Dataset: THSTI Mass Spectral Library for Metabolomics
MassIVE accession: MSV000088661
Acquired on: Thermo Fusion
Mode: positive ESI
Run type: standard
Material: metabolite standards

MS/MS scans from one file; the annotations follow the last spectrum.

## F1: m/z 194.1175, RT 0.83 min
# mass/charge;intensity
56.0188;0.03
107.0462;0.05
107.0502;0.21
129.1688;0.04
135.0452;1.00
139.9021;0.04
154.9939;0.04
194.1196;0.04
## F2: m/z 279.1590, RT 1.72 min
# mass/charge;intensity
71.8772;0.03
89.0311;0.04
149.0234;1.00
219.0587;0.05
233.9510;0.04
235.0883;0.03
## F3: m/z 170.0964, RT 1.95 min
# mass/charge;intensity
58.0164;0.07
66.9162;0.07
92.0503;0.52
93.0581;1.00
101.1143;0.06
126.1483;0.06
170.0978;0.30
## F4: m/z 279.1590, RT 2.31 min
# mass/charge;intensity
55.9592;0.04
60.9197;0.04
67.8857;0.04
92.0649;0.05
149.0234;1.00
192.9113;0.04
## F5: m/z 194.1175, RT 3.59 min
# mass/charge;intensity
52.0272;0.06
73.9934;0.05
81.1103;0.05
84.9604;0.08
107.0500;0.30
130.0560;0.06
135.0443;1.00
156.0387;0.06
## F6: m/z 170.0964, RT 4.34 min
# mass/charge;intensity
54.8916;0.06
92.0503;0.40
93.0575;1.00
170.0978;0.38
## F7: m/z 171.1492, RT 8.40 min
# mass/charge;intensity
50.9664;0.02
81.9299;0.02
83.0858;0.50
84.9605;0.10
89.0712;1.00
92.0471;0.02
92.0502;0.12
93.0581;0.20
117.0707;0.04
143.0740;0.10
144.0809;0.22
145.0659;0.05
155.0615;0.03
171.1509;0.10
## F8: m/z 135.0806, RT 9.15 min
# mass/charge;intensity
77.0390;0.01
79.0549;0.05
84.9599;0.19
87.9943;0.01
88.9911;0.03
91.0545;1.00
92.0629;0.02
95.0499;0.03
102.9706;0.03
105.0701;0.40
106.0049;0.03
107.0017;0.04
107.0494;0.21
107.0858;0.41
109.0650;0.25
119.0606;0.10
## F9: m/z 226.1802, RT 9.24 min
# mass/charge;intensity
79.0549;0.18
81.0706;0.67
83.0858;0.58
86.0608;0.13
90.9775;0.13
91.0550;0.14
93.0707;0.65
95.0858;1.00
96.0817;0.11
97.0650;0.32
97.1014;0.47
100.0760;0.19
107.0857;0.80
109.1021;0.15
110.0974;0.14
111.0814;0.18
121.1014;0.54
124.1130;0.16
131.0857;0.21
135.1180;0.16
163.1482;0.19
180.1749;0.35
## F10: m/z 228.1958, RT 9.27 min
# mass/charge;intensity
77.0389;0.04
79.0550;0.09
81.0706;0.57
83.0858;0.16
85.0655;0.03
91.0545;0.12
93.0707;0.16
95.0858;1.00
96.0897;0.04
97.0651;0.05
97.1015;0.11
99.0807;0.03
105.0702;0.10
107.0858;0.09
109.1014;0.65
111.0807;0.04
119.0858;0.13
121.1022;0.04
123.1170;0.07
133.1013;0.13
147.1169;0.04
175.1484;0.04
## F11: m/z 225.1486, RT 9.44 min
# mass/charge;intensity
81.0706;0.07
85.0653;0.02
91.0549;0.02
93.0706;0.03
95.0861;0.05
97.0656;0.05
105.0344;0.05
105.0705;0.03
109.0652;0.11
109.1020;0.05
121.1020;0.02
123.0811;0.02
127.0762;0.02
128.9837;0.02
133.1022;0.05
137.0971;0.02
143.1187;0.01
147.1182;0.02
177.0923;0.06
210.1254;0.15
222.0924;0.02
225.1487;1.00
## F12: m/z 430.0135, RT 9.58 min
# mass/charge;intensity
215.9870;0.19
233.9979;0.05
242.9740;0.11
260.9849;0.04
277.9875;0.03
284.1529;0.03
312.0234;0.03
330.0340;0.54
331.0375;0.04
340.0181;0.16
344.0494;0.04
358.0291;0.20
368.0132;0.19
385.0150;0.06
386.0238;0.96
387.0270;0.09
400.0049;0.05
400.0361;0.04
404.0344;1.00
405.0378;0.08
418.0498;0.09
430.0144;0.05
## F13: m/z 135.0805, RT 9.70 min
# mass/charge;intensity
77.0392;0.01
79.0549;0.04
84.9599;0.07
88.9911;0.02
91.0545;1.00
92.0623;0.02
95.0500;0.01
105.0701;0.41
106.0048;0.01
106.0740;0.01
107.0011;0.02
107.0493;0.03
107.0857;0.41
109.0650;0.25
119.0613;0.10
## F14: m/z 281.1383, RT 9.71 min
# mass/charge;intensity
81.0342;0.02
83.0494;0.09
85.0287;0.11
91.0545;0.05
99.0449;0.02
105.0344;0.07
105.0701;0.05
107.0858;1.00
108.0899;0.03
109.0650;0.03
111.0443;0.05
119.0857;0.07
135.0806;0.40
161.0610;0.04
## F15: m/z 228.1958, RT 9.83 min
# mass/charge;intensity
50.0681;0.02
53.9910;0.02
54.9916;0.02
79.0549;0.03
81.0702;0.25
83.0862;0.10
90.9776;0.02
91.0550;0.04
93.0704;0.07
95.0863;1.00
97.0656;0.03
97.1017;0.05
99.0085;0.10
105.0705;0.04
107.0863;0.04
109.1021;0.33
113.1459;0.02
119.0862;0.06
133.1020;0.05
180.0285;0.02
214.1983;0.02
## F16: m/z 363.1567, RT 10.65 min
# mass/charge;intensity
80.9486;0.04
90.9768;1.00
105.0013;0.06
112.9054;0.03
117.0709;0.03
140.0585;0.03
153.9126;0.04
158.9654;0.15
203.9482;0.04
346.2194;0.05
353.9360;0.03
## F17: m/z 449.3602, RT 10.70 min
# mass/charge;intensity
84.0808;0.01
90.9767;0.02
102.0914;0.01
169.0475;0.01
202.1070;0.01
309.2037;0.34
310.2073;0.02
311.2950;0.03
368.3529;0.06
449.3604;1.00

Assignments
F1 (194.1175): The ion is C11H16NO2+.
Fragment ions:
- 107.0502 C7H7O+
- 135.0452 C8H7O2+
- 194.1196 C11H16NO2+ precursor
F2 (279.1590): C16H23O4+; most likely C16H22O4 as [M+H]+. No structure assigned.
Fragment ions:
- 149.0234 C8H5O3+
Candidates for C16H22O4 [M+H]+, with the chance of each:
- Diisobutyl phthalate, CC(C)COC(=O)c1ccccc1C(=O)OCC(C)C: 0.28
- Dibutyl phthalate, CCCCOC(=O)c1ccccc1C(=O)OCCCC: 0.07
- Octyl hydrogen phthalate, CCCCCCCCOC(=O)c1ccccc1C(=O)O: 0.05
- none of these: 0.60
F3 (170.0964): The ion is C12H12N+. Class: Benzene and substituted derivatives.
Fragment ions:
- 92.0503 C6H6N+
- 93.0581 C6H7N+•
- 170.0978 C12H12N+ precursor
F4 (279.1590): C16H23O4+; most likely C16H22O4 as [M+H]+. No structure assigned.
Fragment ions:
- 149.0234 C8H5O3+
Candidates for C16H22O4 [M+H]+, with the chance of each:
- Dibutyl phthalate, CCCCOC(=O)c1ccccc1C(=O)OCCCC: 0.21
- Diisobutyl phthalate, CC(C)COC(=O)c1ccccc1C(=O)OCC(C)C: 0.06
- Octyl hydrogen phthalate, CCCCCCCCOC(=O)c1ccccc1C(=O)O: 0.05
- none of these: 0.68
F5 (194.1175): The ion is C11H16NO2+.
Fragment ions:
- 107.0500 C7H7O+
- 135.0443 C8H7O2+
F6 (170.0964): The ion is C12H12N+.
Fragment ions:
- 92.0503 C6H6N+
- 93.0575 C6H7N+•
- 170.0978 C12H12N+ precursor
F7 (171.1492): C9H19N2O+; most likely C9H18N2O as [M+H]+. No structure assigned.
Fragment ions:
- 83.0858 C6H11+
- 89.0712 C3H9N2O+
- 92.0502 C6H6N+
- 93.0581 C6H7N+•
- 171.1509 C9H19N2O+ precursor
F8 (135.0806): The ion is C9H11O+.
Fragment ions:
- 79.0549 C6H7+
- 91.0545 C7H7+
- 105.0701 C8H9+
- 107.0494 C7H7O+
- 107.0858 C8H11+
- 109.0650 C7H9O+
Candidates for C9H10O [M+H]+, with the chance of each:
- 2,4-Dimethylbenzaldehyde, Cc1ccc(C=O)c(C)c1: 0.30
- 3,4-Dimethylbenzaldehyde, Cc1ccc(C=O)cc1C: 0.10
- 3,5-Dimethylbenzaldehyde, Cc1cc(C)cc(C=O)c1: 0.03
- none of these: 0.57
F9 (226.1802): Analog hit: Brassylic acid | O=C(O)CCCCCCCCCCCC(=O)O | [M+H-H2O]+ | delta -0.9840 | +HN -O. 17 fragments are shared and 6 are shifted. Ion formula C13H24NO2+. Suggests O replaced by NH (such as acid to amide). The formula is firmer than the structure.
Fragment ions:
- 79.0549 C6H7+
- 81.0706 C6H9+
- 83.0858 C6H11+
- 91.0550 C7H7+
- 93.0707 C7H9+
- 95.0858 C7H11+
- 96.0817 C6H10N+
- 97.0650 C6H9O+
- 97.1014 C7H13+
- 100.0760 C5H10NO+
- 107.0857 C8H11+
- 109.1021 C8H13+
- 110.0974 C7H12N+
- 111.0814 C7H11O+
- 121.1014 C9H13+
- 124.1130 C8H14N+
- 131.0857 C10H11+
- 135.1180 C10H15+
- 163.1482 C12H19+
- 180.1749 C12H22N+
F10 (228.1958): The ion is C13H26NO2+.
Fragment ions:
- 79.0550 C6H7+
- 81.0706 C6H9+
- 83.0858 C6H11+
- 91.0545 C7H7+
- 93.0707 C7H9+
- 95.0858 C7H11+
- 97.0651 C6H9O+
- 97.1015 C7H13+
- 105.0702 C8H9+
- 107.0858 C8H11+
- 109.1014 C8H13+
- 119.0858 C9H11+
- 121.1022 C9H13+
- 123.1170 C9H15+
- 133.1013 C10H13+
F11 (225.1486): C13H21O3+; most likely C13H20O3 as [M+H]+. No structure assigned. Class: Pyrans.
Fragment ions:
- 81.0706 C6H9+
- 85.0653 C5H9O+
- 91.0549 C7H7+
- 93.0706 C7H9+
- 95.0861 C7H11+
- 97.0656 C6H9O+
- 105.0344 C7H5O+
- 105.0705 C8H9+
- 109.0652 C7H9O+
- 109.1020 C8H13+
- 121.1020 C9H13+
- 123.0811 C8H11O+
- 127.0762 C7H11O2+
- 133.1022 C10H13+
- 137.0971 C9H13O+
- 147.1182 C11H15+
- 177.0923 C11H13O2+
- 210.1254 C12H18O3+•
- 225.1487 C13H21O3+ precursor
F12 (430.0135): No annotation.
F13 (135.0805): The ion is C9H11O+.
Fragment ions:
- 91.0545 C7H7+
- 105.0701 C8H9+
- 107.0857 C8H11+
- 109.0650 C7H9O+
F14 (281.1383): The ion is C15H21O5+.
Fragment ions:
- 83.0494 C5H7O+
- 85.0287 C4H5O2+
- 91.0545 C7H7+
- 105.0344 C7H5O+
- 105.0701 C8H9+
- 107.0858 C8H11+
- 111.0443 C6H7O2+
- 119.0857 C9H11+
- 135.0806 C9H11O+
F15 (228.1958): The ion is C13H26NO2+.
Fragment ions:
- 81.0702 C6H9+
- 83.0862 C6H11+
- 93.0704 C7H9+
- 95.0863 C7H11+
- 97.1017 C7H13+
- 105.0705 C8H9+
- 109.1021 C8H13+
- 119.0862 C9H11+
- 133.1020 C10H13+
F16 (363.1567): Not annotated.
F17 (449.3602): C26H50NaO4+; most likely C26H50O4 as [M+Na]+. No structure assigned.
Fragment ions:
- 309.2037 C16H30NaO4+
- 311.2950 C20H39O2+
- 449.3604 C26H50NaO4+ precursor
Candidates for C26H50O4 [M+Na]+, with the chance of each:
- bis(8-methylnonyl) hexanedioate, CC(C)CCCCCCCOC(=O)CCCCC(=O)OCCCCCCCC(C)C: 0.24
- bis(2-propylheptyl) hexanedioate, CCCCCC(CCC)COC(=O)CCCCC(=O)OCC(CCC)CCCCC: 0.13
- bis(2-ethyloctyl) hexanedioate, CCCCCCC(CC)COC(=O)CCCCC(=O)OCC(CC)CCCCCC: 0.05
- bis(5-methyl-2-propan-2-ylhexyl) hexanedioate, CC(C)CCC(COC(=O)CCCCC(=O)OCC(CCC(C)C)C(C)C)C(C)C: 0.04
- none of these: 0.54
